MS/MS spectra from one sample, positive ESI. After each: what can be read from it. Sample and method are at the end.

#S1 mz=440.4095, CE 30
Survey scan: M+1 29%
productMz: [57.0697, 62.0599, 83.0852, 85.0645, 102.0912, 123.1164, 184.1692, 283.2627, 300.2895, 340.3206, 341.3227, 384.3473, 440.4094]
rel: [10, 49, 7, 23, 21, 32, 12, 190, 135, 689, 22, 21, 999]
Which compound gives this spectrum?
Ion C27H54NO3+, likely [M+H]+ of C27H53NO3; structure open. Class: Fatty Acyls. Eluted at 427 s.
Peak assignments: 440.4094 C27H54NO3+ (precursor); 340.3206 C21H42NO2+; 300.2895 C18H38NO2+; 283.2627 C18H35O2+; 123.1164 C9H15+; 62.0599 C2H8NO+
Ranked candidates for C27H53NO3 [M+H]+: CCCCCCCCCCCCCCCC(=O)OCCN1C(C)(C)CC(O)CC1(C)C (in silico): 0.20; none of these: 0.80

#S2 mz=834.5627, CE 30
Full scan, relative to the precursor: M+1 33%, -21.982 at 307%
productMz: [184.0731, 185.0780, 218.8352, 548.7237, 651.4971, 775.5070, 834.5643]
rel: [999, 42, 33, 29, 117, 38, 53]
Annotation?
The ion is C45H82NNaO9P+. Class: Glycerophospholipids. Another ion of the same compound would help confirm this. Eluted at 428 s.
Peak assignments: 834.5643 C45H82NNaO9P+ (precursor); 651.4971 C42H67O5+

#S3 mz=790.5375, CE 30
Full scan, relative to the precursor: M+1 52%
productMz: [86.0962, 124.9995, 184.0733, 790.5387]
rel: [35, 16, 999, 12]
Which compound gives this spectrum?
Ion formula probably C45H77NO8P+. Eluted at 433 s.
Peak assignments: 790.5387 C45H77NO8P+ (precursor); 184.0733 C5H15NO4P+

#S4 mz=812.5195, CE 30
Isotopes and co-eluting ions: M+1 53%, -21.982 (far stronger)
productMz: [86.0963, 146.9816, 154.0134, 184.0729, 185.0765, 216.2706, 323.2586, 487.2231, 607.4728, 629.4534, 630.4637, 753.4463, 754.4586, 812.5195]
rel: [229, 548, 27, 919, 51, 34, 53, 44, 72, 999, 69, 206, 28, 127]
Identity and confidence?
The ion is C45H76NNaO8P+. Class: Glycerophospholipids. Eluted at 434 s.
Peak assignments: 812.5195 C45H76NNaO8P+ (precursor); 753.4463 C42H67NaO8P+ (C3H9N lost); 487.2231 C27H36O6P+; 146.9816 C2H5NaO4P+; 86.0963 C5H12N+

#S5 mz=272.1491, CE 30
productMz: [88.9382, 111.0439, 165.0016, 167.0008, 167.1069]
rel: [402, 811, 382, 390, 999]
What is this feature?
The ion is C13H22NO5+. Eluted at 435 s.
Peak assignments: 167.1069 C10H15O2+; 111.0439 C6H7O2+

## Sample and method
Source: Caenorhabditis elegans
Instrument: Thermo Orbitrap ID-X Tribrid
Sample: material: whole worms (day 1 adults); time: day 1 adult; method: positive mode lipidomics, C18; genotype: osm-8(dr170) ptr-23(dr180) double mutant; medium: NGM plates with OP50, 51 mM NaCl; chromatography: Reversed phase; Thermo Accucore Vanquish C18+ UHPLC (100 x 2.1mm, 1.5um)
Title: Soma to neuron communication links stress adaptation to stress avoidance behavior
